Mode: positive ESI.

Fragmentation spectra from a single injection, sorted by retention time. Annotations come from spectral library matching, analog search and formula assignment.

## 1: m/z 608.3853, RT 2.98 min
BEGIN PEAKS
[70.0654:28]
[87.0442:123] [C4H7O2+]
[89.0598:999] [C4H9O2+]
[90.0632:45]
[131.0708:44]
[133.0863:569] [C6H13O3+]
[134.0896:40]
[177.1124:129] [C8H17O4+]
END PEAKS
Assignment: Tentative: HO-PEG13-OH (C26H54O14, [M+NH4]+), OCCOCCOCCOCCOCCOCCOCCOCCOCCOCCOCCOCCOCCO, or a close isomer.

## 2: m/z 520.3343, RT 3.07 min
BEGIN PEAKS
[70.0654:23]
[86.0966:80]
[87.0441:118] [C4H7O2+]
[89.0598:999] [C4H9O2+]
[90.0632:46]
[120.0811:33]
[126.0917:24]
[131.0707:24]
[133.0862:578] [C6H13O3+]
[134.0896:40]
[177.1124:128] [C8H17O4+]
[180.1020:62] [C10H14NO2+]
END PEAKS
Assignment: Composition C22H50NO12+; not identified further. Likely class: Organooxygen compounds.

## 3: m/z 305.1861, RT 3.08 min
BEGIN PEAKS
[95.0855:71] [C7H11+]
[108.0808:73] [C7H10N+ (loss of C10H15NO3)]
[120.0809:30]
[124.0759:85] [C7H10NO+ (loss of C10H15NO2)]
[138.0916:177] [C8H12NO+ (loss of C9H13NO2)]
[166.0863:308] [C9H12NO2+ (loss of C8H13NO)]
[167.0885:26]
[168.1020:52] [C9H14NO2+ (loss of C8H11NO)]
[180.1021:999] [C10H14NO2+ (loss of C7H11NO)]
[181.1054:119]
[245.1648:165] [C15H21N2O+ (loss of C2H4O2)]
[246.1684:27]
[305.1858:103] [C17H25N2O3+ (precursor)]
END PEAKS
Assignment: Composition C17H25N2O3+; not identified further.

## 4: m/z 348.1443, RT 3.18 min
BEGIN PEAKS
[107.0493:107] [C7H7O+]
[221.0961:54] [C16H13O+ (loss of C2H9NO5)]
[224.1282:62] [C12H18NO3+ (loss of C6H4O3)]
[225.0911:124] [C15H13O2+ (loss of C3H9NO4)]
[249.0910:189] [C17H13O2+ (loss of CH9NO4)]
[250.0945:31]
[253.0861:37]
[267.1017:338] [C17H15O3+ (loss of CH7NO3)]
[268.1051:69]
[277.0858:45] [C18H13O3+ (loss of H9NO3)]
[285.1122:120] [C17H17O4+ (loss of CH5NO2)]
[286.1155:26]
[295.0966:999] [C18H15O4+ (loss of 2 H2O + NH3)]
[296.1000:235]
[297.1028:22]
[313.1071:150] [C18H17O5+ (loss of H2O + NH3)]
[314.1105:30]
END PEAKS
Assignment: C18H22NO6+; most likely C18H18O6 as [M+NH4]+. No structure assigned.
Ranked candidates for C18H18O6 [M+NH4]+: O=C(O)CCc1ccc(O)c(-c2cc(CCC(=O)O)ccc2O)c1, p=9% | 2,2-bis(3-hydroxyphenyl)hexanedioic acid, O=C(O)CCCC(C(=O)O)(c1cccc(O)c1)c1cccc(O)c1, p=4% | O=C(O)CCc1cccc(O)c1-c1c(O)cccc1CCC(=O)O (in silico), p=3% | other, p=84%

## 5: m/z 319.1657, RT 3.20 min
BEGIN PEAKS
[81.0701:35]
[95.0855:21]
[108.0809:61] [C7H10N+]
[124.0760:75] [C7H10NO+ (loss of C10H13NO3)]
[126.0916:42] [C7H12NO+ (loss of C10H11NO3)]
[132.0811:25]
[135.0679:23]
[136.0760:37]
[137.0603:23]
[138.0554:28]
[138.0917:24]
[148.0760:999] [C9H10NO+ (loss of C8H13NO3)]
[149.0792:87]
[149.0840:23]
[150.0917:24]
[166.0864:997] [C9H12NO2+ (loss of C8H11NO2)]
[167.0899:99]
[168.1021:53] [C9H14NO2+ (loss of C8H9NO2)]
[176.0709:45] [C10H10NO2+ (loss of C7H13NO2)]
[194.0817:542] [C10H12NO3+ (loss of C7H11NO)]
[195.0850:74]
[196.0973:105] [C10H14NO3+ (loss of C7H9NO)]
[211.0758:26]
[219.1382:24]
[228.1018:23]
[231.1494:50] [C14H19N2O+ (loss of C3H4O3)]
[239.0704:69]
[256.0966:52] [C15H14NO3+ (loss of C2H9NO)]
[259.1444:39]
[273.1599:239] [C16H21N2O2+ (loss of CH2O2)]
[274.1644:42]
[291.1706:31]
[301.1548:131] [C17H21N2O3+ (loss of H2O)]
[302.1025:42]
[302.1577:25]
[319.1663:36] [C17H23N2O4+ (precursor)]
END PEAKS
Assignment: C17H23N2O4+; most likely C17H22N2O4 as [M+H]+. No structure assigned.

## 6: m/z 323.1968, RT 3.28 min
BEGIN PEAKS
[55.0548:35]
[57.0340:40] [C3H5O+]
[69.0702:53] [C5H9+]
[81.0337:50] [C5H5O+]
[81.0700:33]
[83.0857:51] [C6H11+]
[95.0855:52] [C7H11+]
[97.0649:38]
[108.0809:559] [C7H10N+]
[109.0844:43]
[109.1013:90] [C8H13+]
[114.0552:204] [C5H8NO2+]
[116.0709:62] [C5H10NO2+]
[123.0444:110] [C7H7O2+]
[124.0761:46] [C7H10NO+ (loss of C10H17NO3)]
[126.0917:67] [C7H12NO+ (loss of C10H15NO3)]
[127.1120:76] [C8H15O+ (loss of C9H12N2O3)]
[138.0917:130] [C8H12NO+ (loss of C9H15NO3)]
[150.0915:85] [C9H12NO+ (loss of C8H15NO3)]
[151.0950:42]
[154.1227:47] [C9H16NO+ (loss of C8H11NO3)]
[156.1020:93] [C8H14NO2+ (loss of C9H13NO2)]
[156.1383:67] [C9H18NO+ (loss of C8H9NO3)]
[164.0707:35]
[164.1073:86] [C10H14NO+ (loss of C7H13NO3)]
[166.0865:187] [C9H12NO2+ (loss of C8H15NO2)]
[168.1021:999] [C9H14NO2+ (loss of C8H13NO2)]
[169.1054:155]
[180.1022:440] [C10H14NO2+ (loss of C7H13NO2)]
[181.1056:50]
[182.1180:604] [C10H16NO2+ (loss of C7H11NO2)]
[184.1336:34]
[210.1127:48] [C11H16NO3+ (loss of C6H11NO)]
[245.1650:68] [C15H21N2O+ (loss of C2H6O3)]
[305.1867:161] [C17H25N2O3+ (loss of H2O)]
[323.1967:39] [C17H27N2O4+ (precursor)]
END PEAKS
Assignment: Best ion formula, uncertain: C17H27N2O4+.

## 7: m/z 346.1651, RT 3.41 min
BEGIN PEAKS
[55.0547:169] [C4H7+]
[57.0340:154] [C3H5O+]
[70.0654:150] [C4H8N+]
[73.0288:118] [C3H5O2+]
[81.0700:132] [C6H9+]
[85.0285:112] [C4H5O2+]
[95.0857:99] [C7H11+]
[101.0597:174] [C5H9O2+]
[103.0391:512] [C4H7O3+]
[147.0448:82] [C9H7O2+ (loss of C10H17NO3)]
[152.0345:137] [C7H6NO3+ (loss of C12H18O2)]
[156.0808:120] [C11H10N+ (loss of C8H14O5)]
[159.0917:150]
[168.0809:219] [C12H10N+ (loss of C7H14O5)]
[186.0922:97] [C12H12NO+ (loss of C7H12O4)]
[238.1225:441] [C16H16NO+ (loss of C3H8O4)]
[240.1384:132] [C16H18NO+ (loss of C3H6O4)]
[244.1334:149] [C15H18NO2+ (loss of C4H6O3)]
[250.1227:305] [C17H16NO+ (loss of C2H8O4)]
[255.1130:85]
[256.1332:754] [C16H18NO2+ (loss of C3H6O3)]
[257.1364:157]
[268.1331:996] [C17H18NO2+ (loss of C2H6O3)]
[269.1366:214]
[275.2006:127]
[282.1487:204] [C18H20NO2+ (loss of CH2O2 + H2O)]
[284.1288:83] [C17H18NO3+ (loss of C2H6O2)]
[286.1438:999] [C17H20NO3+ (loss of C2H4O2)]
[287.1488:157]
[291.1956:75]
[292.1331:384] [C19H18NO2+ (loss of 3 H2O)]
[293.1366:78]
[293.2113:135]
[310.1436:243] [C19H20NO3+ (loss of 2 H2O)]
[328.1544:165] [C19H22NO4+ (loss of H2O)]
[346.1646:681] [C19H24NO5+ (precursor)]
END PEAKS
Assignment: C19H24NO5+; most likely C19H23NO5 as [M+H]+. No structure assigned.

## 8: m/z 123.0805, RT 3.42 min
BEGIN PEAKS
[56.9653:79]
[67.0546:21] [C5H7+ (loss of C3H4O)]
[70.0129:63]
[79.0181:268] [C5H3O+ (loss of C3H8)]
[79.0544:17] [C6H7+ (loss of C2H4O)]
[80.0346:8]
[80.0496:17]
[81.0145:13]
[81.0701:46] [C6H9+ (loss of C2H2O)]
[83.0606:10]
[84.0445:10]
[88.0232:118]
[94.0651:9]
[95.0493:31] [C6H7O+ (loss of C2H4)]
[95.0607:6]
[95.0855:26] [C7H11+ (loss of CO)]
[96.0444:28]
[100.0244:44]
[105.0336:7]
[105.0700:30] [C8H9+ (loss of H2O)]
[113.9426:6]
[123.0807:999] [C8H11O+ (precursor)]
END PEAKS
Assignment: C8H11O+; most likely C8H10O as [M+H]+. No structure assigned.

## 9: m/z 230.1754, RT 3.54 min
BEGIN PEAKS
[55.0547:38]
[57.0704:25]
[67.0547:40] [C5H7+ (loss of C7H17NO3)]
[69.0702:68] [C5H9+ (loss of C7H15NO3)]
[72.0811:38]
[81.0701:79] [C6H9+ (loss of C6H15NO3)]
[83.0857:141] [C6H11+ (loss of C6H13NO3)]
[86.0966:39]
[91.8887:23]
[93.0699:77] [C7H9+ (loss of C5H15NO3)]
[95.0857:46] [C7H11+ (loss of C5H13NO3)]
[97.0649:56] [C6H9O+ (loss of C6H15NO2)]
[100.0758:53] [C5H10NO+ (loss of C7H14O2)]
[107.0857:60] [C8H11+ (loss of C4H13NO3)]
[109.1015:36]
[111.0807:46] [C7H11O+ (loss of C5H13NO2)]
[121.1014:69] [C9H13+ (loss of C3H11NO3)]
[135.1171:32]
[137.0965:30]
[149.1327:259] [C11H17+ (loss of CH7NO3)]
[150.1361:32]
[159.1169:44] [C12H15+ (loss of H9NO3)]
[166.1592:269] [C11H20N+ (loss of CH2O2 + H2O)]
[167.1433:88] [C11H19O+ (loss of CH5NO2)]
[167.1625:39]
[177.1277:35]
[184.1702:71] [C11H22NO+ (loss of CH2O2)]
[194.1546:122] [C12H20NO+ (loss of 2 H2O)]
[195.1387:70] [C12H19O2+ (loss of H2O + NH3)]
[212.1649:999] [C12H22NO2+ (loss of H2O)]
[213.1491:36]
[213.1682:130]
END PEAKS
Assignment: C12H24NO3+; most likely C12H23NO3 as [M+H]+. No structure assigned. Likely class: Fatty Acyls.
Ranked candidates for C12H23NO3 [M+H]+: 12-amino-12-oxododecanoic acid, NC(=O)CCCCCCCCCCC(=O)O (in silico), p=21% | other, p=79%

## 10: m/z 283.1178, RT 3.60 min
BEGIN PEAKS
[55.0184:97] [C3H3O+]
[81.0700:77] [C6H9+]
[95.0855:88] [C7H11+ (loss of C7H8O6)]
[109.1014:83] [C8H13+ (loss of C6H6O6)]
[123.0444:75] [C7H7O2+ (loss of C7H12O4)]
[133.1016:78] [C10H13+ (loss of C4H6O6)]
[135.0807:82] [C9H11O+ (loss of C5H8O5)]
[141.0550:134] [C7H9O3+ (loss of C7H10O3)]
[145.1017:139] [C11H13+ (loss of C3H6O6)]
[147.1172:76] [C11H15+ (loss of C3H4O6)]
[151.1121:221] [C10H15O+ (loss of C4H4O5)]
[165.0548:338] [C9H9O3+ (loss of C5H10O3)]
[169.0496:80] [C8H9O4+ (loss of C6H10O2)]
[173.0960:116] [C12H13O+ (loss of C2H6O5)]
[175.1120:82] [C12H15O+ (loss of C2H4O5)]
[177.0551:131] [C10H9O3+ (loss of C4H10O3)]
[177.0914:91] [C11H13O2+ (loss of C3H6O4)]
[179.0703:152] [C10H11O3+ (loss of C4H8O3)]
[191.1069:656] [C12H15O2+ (loss of C2H4O4)]
[192.1101:122]
[201.0916:163] [C13H13O2+ (loss of CH6O4)]
[205.0863:558] [C12H13O3+ (loss of C2H6O3)]
[206.0896:75]
[209.1176:107] [C12H17O3+ (loss of C2H2O3)]
[219.1017:881] [C13H15O3+ (loss of CH2O2 + H2O)]
[220.1053:141]
[223.0965:545] [C12H15O4+ (loss of C2H4O2)]
[229.0861:170] [C14H13O3+ (loss of 3 H2O)]
[237.1122:638] [C13H17O4+ (loss of CH2O2)]
[237.1488:102]
[238.1153:75]
[247.0967:722] [C14H15O4+ (loss of 2 H2O)]
[248.0998:128]
[265.1072:999] [C14H17O5+ (loss of H2O)]
[266.1107:100]
[283.1179:179] [C14H19O6+ (precursor)]
END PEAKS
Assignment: C14H19O6+; most likely C14H18O6 as [M+H]+. No structure assigned.

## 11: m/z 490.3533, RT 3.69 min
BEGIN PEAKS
[69.0702:75] [C5H9+]
[70.0654:271] [C4H8N+]
[81.0336:75] [C5H5O+]
[81.0700:87] [C6H9+]
[93.0700:72] [C7H9+]
[100.0757:128] [C5H10NO+]
[107.0856:81] [C8H11+]
[109.1014:117] [C8H13+]
[121.0650:225] [C8H9O+]
[121.1013:112] [C9H13+]
[133.1016:87] [C10H13+]
[135.0807:80] [C9H11O+]
[145.1015:100] [C11H13+]
[147.0806:82] [C10H11O+]
[147.1171:108] [C11H15+]
[156.1021:70] [C8H14NO2+]
[159.1169:103] [C12H15+]
[161.0963:170] [C11H13O+]
[161.1325:414] [C12H17+]
[163.1117:72] [C11H15O+]
[165.0906:82] [C10H13O2+]
[179.1068:97] [C11H15O2+]
[180.1020:205] [C10H14NO2+]
[255.2106:353] [C19H27+]
[256.2140:82]
[265.1047:124]
[273.2212:743] [C19H29O+]
[274.2248:133]
[383.2945:320] [C26H39O2+ (loss of C3H9NO3)]
[384.2982:104]
[412.3211:256] [C27H42NO2+ (loss of C2H6O3)]
[413.3251:94]
[430.3316:999] [C27H44NO3+ (loss of C2H4O2)]
[431.3347:349]
[472.3421:69] [C29H46NO4+ (loss of H2O)]
[490.3526:518] [C29H48NO5+ (precursor)]
END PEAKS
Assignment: Composition C29H48NO5+; not identified further. Likely class: Steroids and steroid derivatives.

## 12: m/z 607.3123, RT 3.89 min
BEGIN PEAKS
[86.0968:23]
[89.0598:159]
[91.8894:23]
[108.0809:25]
[133.0863:108]
[136.1127:44] [C9H14N+]
[148.0760:182] [C9H10NO+]
[149.0794:25]
[150.0919:35]
[166.0864:999] [C9H12NO2+]
[167.0898:122]
[168.1021:170] [C9H14NO2+]
[180.1021:144] [C10H14NO2+]
[224.1288:20]
[266.8715:21]
[273.1601:75] [C16H21N2O2+]
[275.1754:24]
[291.1706:328] [C16H23N2O3+]
[292.1739:40]
[293.1863:96] [C16H25N2O3+]
[301.1552:42] [C17H21N2O3+]
[303.1347:21]
[303.1706:25]
END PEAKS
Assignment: Composition C33H43N4O7+; not identified further. Likely class: Tetrapyrroles and derivatives.

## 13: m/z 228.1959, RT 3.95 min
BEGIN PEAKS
[55.0548:190] [C4H7+ (loss of C9H19NO2)]
[57.0704:106] [C4H9+ (loss of C9H17NO2)]
[67.0546:334] [C5H7+ (loss of C8H19NO2)]
[69.0702:257] [C5H9+ (loss of C8H17NO2)]
[71.0858:126] [C5H11+ (loss of C8H15NO2)]
[72.0811:250] [C4H10N+ (loss of C9H16O2)]
[81.0701:453] [C6H9+ (loss of C7H17NO2)]
[83.0856:474] [C6H11+ (loss of C7H15NO2)]
[85.0649:98] [C5H9O+ (loss of C8H17NO)]
[86.0965:659] [C5H12N+ (loss of C8H14O2)]
[93.0698:140] [C7H9+ (loss of C6H17NO2)]
[95.0856:999] [C7H11+ (loss of C6H15NO2)]
[96.0890:96]
[97.0649:105] [C6H9O+ (loss of C7H17NO)]
[97.1013:349] [C7H13+ (loss of C6H13NO2)]
[99.0804:126] [C6H11O+ (loss of C7H15NO)]
[105.0701:96] [C8H9+ (loss of C5H17NO2)]
[107.0856:142] [C8H11+ (loss of C5H15NO2)]
[109.1013:763] [C8H13+ (loss of C5H13NO2)]
[111.0806:140] [C7H11O+ (loss of C6H15NO)]
[118.0863:121] [C5H12NO2+ (loss of C8H14)]
[119.0857:211] [C9H11+ (loss of C4H15NO2)]
[121.1015:114] [C9H13+ (loss of C4H13NO2)]
[123.0805:94] [C8H11O+ (loss of C5H15NO)]
[132.1022:372] [C6H14NO2+ (loss of C7H12)]
[133.1014:247] [C10H13+ (loss of C3H13NO2)]
[135.1171:107] [C10H15+ (loss of C3H11NO2)]
[137.0964:120]
[147.1171:207] [C11H15+ (loss of C2H11NO2)]
[149.1327:102] [C11H17+ (loss of C2H9NO2)]
[151.1485:159] [C11H19+ (loss of C2H7NO2)]
[175.1484:716] [C13H19+ (loss of 2 H2O + NH3)]
[176.1516:168]
[193.1593:300] [C13H21O+ (loss of H2O + NH3)]
[211.1694:119] [C13H23O2+ (loss of NH3)]
[228.1960:149] [C13H26NO2+ (precursor)]
END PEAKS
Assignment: Composition C13H26NO2+; not identified further. Likely class: Fatty Acyls.

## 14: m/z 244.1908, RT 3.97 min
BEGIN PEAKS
[55.0548:51] [C4H7+ (loss of C9H19NO3)]
[57.0704:35]
[67.0546:63] [C5H7+ (loss of C8H19NO3)]
[69.0702:74] [C5H9+ (loss of C8H17NO3)]
[79.0545:47] [C6H7+ (loss of C7H19NO3)]
[81.0700:169] [C6H9+ (loss of C7H17NO3)]
[83.0857:117] [C6H11+ (loss of C7H15NO3)]
[85.0650:39]
[86.0965:59] [C5H12N+ (loss of C8H14O3)]
[93.0700:57] [C7H9+ (loss of C6H17NO3)]
[95.0856:111] [C7H11+ (loss of C6H15NO3)]
[97.0650:50] [C6H9O+ (loss of C7H17NO2)]
[97.1012:71] [C7H13+ (loss of C6H13NO3)]
[100.0759:40] [C5H10NO+ (loss of C8H16O2)]
[107.0857:105] [C8H11+ (loss of C5H15NO3)]
[109.1014:66] [C8H13+ (loss of C5H13NO3)]
[111.0806:47] [C7H11O+ (loss of C6H15NO2)]
[119.0858:31]
[120.0810:76] [C8H10N+ (loss of C5H16O3)]
[121.1015:95] [C9H13+ (loss of C4H13NO3)]
[123.0808:49] [C8H11O+ (loss of C5H15NO2)]
[123.1172:42] [C9H15+ (loss of C4H11NO3)]
[124.1125:32]
[125.0964:42] [C8H13O+ (loss of C5H13NO2)]
[161.1324:46] [C12H17+ (loss of CH9NO3)]
[163.1483:182] [C12H19+ (loss of CH7NO3)]
[173.1329:62] [C13H17+ (loss of H9NO3)]
[180.1749:310] [C12H22N+ (loss of CH2O2 + H2O)]
[181.0971:40]
[181.1590:58] [C12H21O+ (loss of CH5NO2)]
[181.1784:51]
[198.1855:63] [C12H24NO+ (loss of CH2O2)]
[208.1699:139] [C13H22NO+ (loss of 2 H2O)]
[226.1802:999] [C13H24NO2+ (loss of H2O)]
[227.1646:39]
[227.1838:178]
END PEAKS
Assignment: C13H26NO3+; most likely C13H25NO3 as [M+H]+. No structure assigned. Likely class: Fatty Acyls.
Ranked candidates for C13H25NO3 [M+H]+: 13-amino-13-oxotridecanoic acid, NC(=O)CCCCCCCCCCCC(=O)O (in silico), p=21% | other, p=79%

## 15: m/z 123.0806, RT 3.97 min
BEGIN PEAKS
[56.9653:148]
[67.0546:34] [C5H7+ (loss of C3H4O)]
[70.0129:137]
[79.0181:599] [C5H3O+ (loss of C3H8)]
[79.0545:13]
[80.0496:25]
[81.0144:17]
[81.0700:63] [C6H9+ (loss of C2H2O)]
[82.0139:22]
[82.0652:13]
[83.0605:34]
[84.0445:32]
[88.0232:270]
[91.8895:22]
[95.0491:38] [C6H7O+ (loss of C2H4)]
[95.0857:22]
[96.0444:51]
[97.0285:22]
[100.0245:61]
[101.0253:13]
[105.0700:39] [C8H9+ (loss of H2O)]
[107.0605:25]
[118.0350:19]
[123.0807:999] [C8H11O+ (precursor)]
END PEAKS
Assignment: C8H11O+; most likely C8H10O as [M+H]+. No structure assigned.

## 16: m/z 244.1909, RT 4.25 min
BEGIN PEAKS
[57.0704:57] [C4H9+ (loss of C9H17NO3)]
[67.0547:37] [C5H7+ (loss of C8H19NO3)]
[69.0702:43] [C5H9+ (loss of C8H17NO3)]
[81.0701:94] [C6H9+ (loss of C7H17NO3)]
[83.0858:61] [C6H11+ (loss of C7H15NO3)]
[85.0651:39]
[85.1014:79]
[86.0966:999] [C5H12N+ (loss of C8H14O3)]
[87.1000:43]
[93.0701:28] [C7H9+ (loss of C6H17NO3)]
[95.0858:59] [C7H11+ (loss of C6H15NO3)]
[97.0649:31] [C6H9O+ (loss of C7H17NO2)]
[97.1015:67]
[107.0859:66] [C8H11+ (loss of C5H15NO3)]
[109.0653:66]
[109.1016:73] [C8H13+ (loss of C5H13NO3)]
[113.0963:81]
[121.1016:97]
[123.0810:48]
[123.1170:39]
[124.1127:25]
[125.0965:27]
[132.1023:554] [C6H14NO2+ (loss of C7H12O)]
[135.1174:57] [C10H15+ (loss of C3H11NO3)]
[149.1329:36]
[163.1483:142]
[169.0862:54]
[173.1332:46]
[180.1750:191] [C12H22N+ (loss of CH2O2 + H2O)]
[181.0975:55]
[181.1593:50]
[198.1861:61] [C12H24NO+ (loss of CH2O2)]
[208.1701:73] [C13H22NO+ (loss of 2 H2O)]
[209.1546:37]
[226.1803:666] [C13H24NO2+ (loss of H2O)]
[227.1834:103]
END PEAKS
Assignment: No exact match. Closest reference: 3-hydroxydecanoyl leucine, CCCCCCCC(O)CC(=O)NC(CC(C)C)C(=O)O ([M+H]+ 302.2326), shifted by -58.0419 (-C3H6O). (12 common, 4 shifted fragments) That gives C13H25NO3 ([M+H]+). The scaffold is a hypothesis.

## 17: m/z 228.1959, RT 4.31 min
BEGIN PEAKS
[55.0547:178] [C4H7+ (loss of C9H19NO2)]
[67.0546:297] [C5H7+ (loss of C8H19NO2)]
[69.0702:206] [C5H9+ (loss of C8H17NO2)]
[71.0495:53] [C4H7O+ (loss of C9H19NO)]
[79.0544:41] [C6H7+ (loss of C7H19NO2)]
[81.0700:419] [C6H9+ (loss of C7H17NO2)]
[83.0856:397] [C6H11+ (loss of C7H15NO2)]
[85.0649:84] [C5H9O+ (loss of C8H17NO)]
[91.0542:51] [C7H7+ (loss of C6H19NO2)]
[93.0699:113] [C7H9+ (loss of C6H17NO2)]
[95.0855:999] [C7H11+ (loss of C6H15NO2)]
[96.0889:94]
[97.0648:114] [C6H9O+ (loss of C7H17NO)]
[97.1012:265] [C7H13+ (loss of C6H13NO2)]
[105.0700:80] [C8H9+ (loss of C5H17NO2)]
[107.0856:67] [C8H11+ (loss of C5H15NO2)]
[109.1013:620] [C8H13+ (loss of C5H13NO2)]
[111.0806:98] [C7H11O+ (loss of C6H15NO)]
[111.1170:42] [C8H15+ (loss of C5H11NO2)]
[119.0857:169] [C9H11+ (loss of C4H15NO2)]
[121.1014:71] [C9H13+ (loss of C4H13NO2)]
[123.0808:54] [C8H11O+ (loss of C5H15NO)]
[123.1170:72] [C9H15+ (loss of C4H11NO2)]
[133.1014:193] [C10H13+ (loss of C3H13NO2)]
[135.1170:92] [C10H15+ (loss of C3H11NO2)]
[137.0963:64]
[147.1171:129] [C11H15+ (loss of C2H11NO2)]
[149.1327:71] [C11H17+ (loss of C2H9NO2)]
[151.1120:45] [C10H15O+ (loss of C3H11NO)]
[151.1482:95] [C11H19+ (loss of C2H7NO2)]
[175.1483:586] [C13H19+ (loss of 2 H2O + NH3)]
[176.1516:101]
[193.1591:264] [C13H21O+ (loss of H2O + NH3)]
[194.1626:45]
[211.1697:77] [C13H23O2+ (loss of NH3)]
[228.1958:123] [C13H26NO2+ (precursor)]
END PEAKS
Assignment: Composition C13H26NO2+; not identified further. Likely class: Fatty Acyls.

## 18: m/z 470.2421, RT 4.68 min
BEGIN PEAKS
[55.0547:104] [C4H7+]
[57.0704:159] [C4H9+]
[59.0497:60] [C3H7O+]
[67.0546:24]
[69.0338:23]
[69.0703:49] [C5H9+]
[71.0859:166] [C5H11+]
[80.9480:46]
[81.0700:58] [C6H9+]
[83.0857:117] [C6H11+]
[95.0856:56] [C7H11+]
[97.1013:526] [C7H13+]
[98.1046:35]
[107.0857:78] [C8H11+]
[109.1014:46] [C8H13+]
[114.0916:60]
[119.0859:24]
[121.1015:35]
[125.0964:900] [C8H13O+]
[126.0998:77]
[131.1182:40]
[143.1070:999] [C8H15O2+]
[144.1104:115]
[147.1174:23]
[149.0967:25]
[305.0695:59]
[323.0795:108]
[349.7484:22]
[407.3271:40]
[435.2465:30]
[447.7192:22]
[466.0087:26]
END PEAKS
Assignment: C20H40NO9S+; most likely C20H36O9S as [M+NH4]+. No structure assigned. Likely class: Fatty Acyls.
